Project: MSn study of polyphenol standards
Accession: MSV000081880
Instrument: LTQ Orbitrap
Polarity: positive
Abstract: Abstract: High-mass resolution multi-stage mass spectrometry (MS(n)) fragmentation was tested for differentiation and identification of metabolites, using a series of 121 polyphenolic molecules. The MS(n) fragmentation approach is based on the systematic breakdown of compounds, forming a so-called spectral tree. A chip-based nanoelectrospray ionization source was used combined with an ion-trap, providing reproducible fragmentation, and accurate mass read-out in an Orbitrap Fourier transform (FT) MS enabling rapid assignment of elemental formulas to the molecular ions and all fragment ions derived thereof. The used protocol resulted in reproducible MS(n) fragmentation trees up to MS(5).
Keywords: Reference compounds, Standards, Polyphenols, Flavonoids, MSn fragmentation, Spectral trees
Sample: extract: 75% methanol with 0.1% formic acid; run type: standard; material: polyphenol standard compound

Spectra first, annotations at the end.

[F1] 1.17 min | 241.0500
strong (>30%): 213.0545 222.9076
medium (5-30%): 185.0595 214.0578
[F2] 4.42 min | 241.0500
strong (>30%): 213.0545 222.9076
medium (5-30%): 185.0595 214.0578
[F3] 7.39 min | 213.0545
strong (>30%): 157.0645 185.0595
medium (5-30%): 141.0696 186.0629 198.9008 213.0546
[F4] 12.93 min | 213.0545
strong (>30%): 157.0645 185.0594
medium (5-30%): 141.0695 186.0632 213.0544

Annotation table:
F1 (241.0500): C14H9O4+; most likely C14H8O4 as [M+H]+. No structure assigned. Estimated probability 0.94.
Peaks: 185.0595 C12H9O2+ (C2O2 lost) | 213.0545 C13H9O3+ (CO lost)
Ranked candidates for C14H8O4 [M+H]+: danthron, O=C1c2cccc(O)c2C(=O)c2c(O)cccc21, p=0.13 | 2,7-dihydroxyphenanthrene-9,10-dione, O=C1C(=O)c2cc(O)ccc2-c2ccc(O)cc21, p=0.08 | 9,10-dihydroanthracene-2,3,6,7-tetrone, O=C1C=C2CC3=CC(=O)C(=O)C=C3CC2=CC1=O, p=0.05 | 2,5-bis(furan-2-yl)cyclohexa-2,5-diene-1,4-dione, O=C1C=C(c2ccco2)C(=O)C=C1c1ccco1, p=0.04 | none of these, p=0.70
F2 (241.0500): C14H9O4+; most likely C14H8O4 as [M+H]+. No structure assigned.
Peaks: 185.0595 C12H9O2+ (C2O2 lost) | 213.0545 C13H9O3+ (CO lost)
Ranked candidates for C14H8O4 [M+H]+: danthron, O=C1c2cccc(O)c2C(=O)c2c(O)cccc21, p=0.13 | 2,7-dihydroxyphenanthrene-9,10-dione, O=C1C(=O)c2cc(O)ccc2-c2ccc(O)cc21, p=0.08 | 9,10-dihydroanthracene-2,3,6,7-tetrone, O=C1C=C2CC3=CC(=O)C(=O)C=C3CC2=CC1=O, p=0.05 | 2,5-bis(furan-2-yl)cyclohexa-2,5-diene-1,4-dione, O=C1C=C(c2ccco2)C(=O)C=C1c1ccco1, p=0.04 | none of these, p=0.70
F3 (213.0545): Composition C13H9O3+; not identified further. Estimated probability 1.00.
Peaks: 141.0696 C11H9+ (C2O3 lost) | 157.0645 C11H9O+ (C2O2 lost) | 185.0595 C12H9O2+ (CO lost) | 213.0546 C13H9O3+ precursor
F4 (213.0545): Composition C13H9O3+; not identified further. Estimated probability 1.00.
Peaks: 141.0695 C11H9+ (C2O3 lost) | 157.0645 C11H9O+ (C2O2 lost) | 185.0594 C12H9O2+ (CO lost) | 213.0544 C13H9O3+ precursor
